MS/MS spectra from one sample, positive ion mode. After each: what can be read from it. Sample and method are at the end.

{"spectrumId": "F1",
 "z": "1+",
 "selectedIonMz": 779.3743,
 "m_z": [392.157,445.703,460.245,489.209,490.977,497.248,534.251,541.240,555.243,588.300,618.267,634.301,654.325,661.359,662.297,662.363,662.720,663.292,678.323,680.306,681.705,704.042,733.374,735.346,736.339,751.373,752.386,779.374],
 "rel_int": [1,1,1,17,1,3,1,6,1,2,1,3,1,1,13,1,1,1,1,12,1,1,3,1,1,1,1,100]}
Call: Not annotated. Eluted at 535 s.

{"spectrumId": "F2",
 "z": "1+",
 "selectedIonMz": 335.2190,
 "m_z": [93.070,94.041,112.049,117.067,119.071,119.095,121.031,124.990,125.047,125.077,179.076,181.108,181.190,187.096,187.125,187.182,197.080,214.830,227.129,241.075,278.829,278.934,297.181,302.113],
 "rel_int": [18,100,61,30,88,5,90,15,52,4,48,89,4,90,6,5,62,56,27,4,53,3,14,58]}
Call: Unassigned. Eluted at 539 s.

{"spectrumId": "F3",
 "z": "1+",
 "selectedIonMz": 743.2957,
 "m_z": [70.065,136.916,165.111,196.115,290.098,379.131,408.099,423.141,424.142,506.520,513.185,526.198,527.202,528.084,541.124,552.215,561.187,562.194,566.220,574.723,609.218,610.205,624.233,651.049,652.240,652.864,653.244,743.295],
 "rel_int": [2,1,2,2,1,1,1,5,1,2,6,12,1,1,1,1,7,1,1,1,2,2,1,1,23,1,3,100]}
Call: Unassigned. Eluted at 542 s.

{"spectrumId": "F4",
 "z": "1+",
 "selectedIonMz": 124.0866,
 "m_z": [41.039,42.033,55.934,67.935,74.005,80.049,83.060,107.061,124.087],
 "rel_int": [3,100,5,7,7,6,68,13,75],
 "annotation": ["","C2H4N+ (loss of C4H6N2)","","","","C5H6N+ (loss of CH4N2)","C4H7N2+ (loss of C2H3N)","C6H7N2+ (loss of NH3)","C6H10N3+ (precursor)"]}
Call: Ion formula C6H10N3+; adduct and structure open. Estimated probability 1.00. Eluted at 542 s.

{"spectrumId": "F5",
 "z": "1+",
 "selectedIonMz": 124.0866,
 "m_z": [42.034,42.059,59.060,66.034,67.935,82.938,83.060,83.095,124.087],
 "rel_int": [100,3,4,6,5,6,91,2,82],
 "annotation": ["C2H4N+ (loss of C4H6N2)","","C2H7N2+ (loss of C4H3N)","C4H4N+ (loss of C2H6N2)","","","C4H7N2+ (loss of C2H3N)","","C6H10N3+ (precursor)"]}
Call: Ion formula C6H10N3+; adduct and structure open. Estimated probability 0.98. Eluted at 544 s.

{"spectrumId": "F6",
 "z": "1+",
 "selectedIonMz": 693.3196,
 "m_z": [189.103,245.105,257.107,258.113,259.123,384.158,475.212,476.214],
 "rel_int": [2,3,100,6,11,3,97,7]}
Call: Unassigned. Eluted at 545 s.

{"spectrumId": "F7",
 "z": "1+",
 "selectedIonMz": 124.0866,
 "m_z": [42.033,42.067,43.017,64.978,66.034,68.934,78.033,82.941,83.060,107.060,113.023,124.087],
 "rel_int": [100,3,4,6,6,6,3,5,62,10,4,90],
 "annotation": ["C2H4N+ (loss of C4H6N2)","","","","C4H4N+ (loss of C2H6N2)","","","","C4H7N2+ (loss of C2H3N)","C6H7N2+ (loss of NH3)","","C6H10N3+ (precursor)"]}
Call: Ion formula C6H10N3+; adduct and structure open. Estimated probability 1.00. Eluted at 545 s.

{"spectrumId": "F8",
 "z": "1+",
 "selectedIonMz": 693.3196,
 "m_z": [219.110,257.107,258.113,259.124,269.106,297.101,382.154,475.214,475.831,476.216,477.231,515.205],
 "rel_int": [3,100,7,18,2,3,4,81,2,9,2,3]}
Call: Not annotated. Eluted at 546 s.

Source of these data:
Species: Aspergillus section Flavi
Mass spectrometer: Agilent Quadrupole Time-of-Flight LC/MS
Preparation in this study: Three-point inoculation on CYA, 7 days at 25 C in the dark; plugs extracted with isopropanol:ethyl acetate (1:3) with 1% formic acid, sonicated, dried, redissolved in methanol; Agilent QTOF LC-MS/MS, positive ESI.
Medium: Czapek yeast agar (CYA)
Material: agar culture plugs
Extract: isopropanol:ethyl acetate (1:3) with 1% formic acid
Time: 7 days
Data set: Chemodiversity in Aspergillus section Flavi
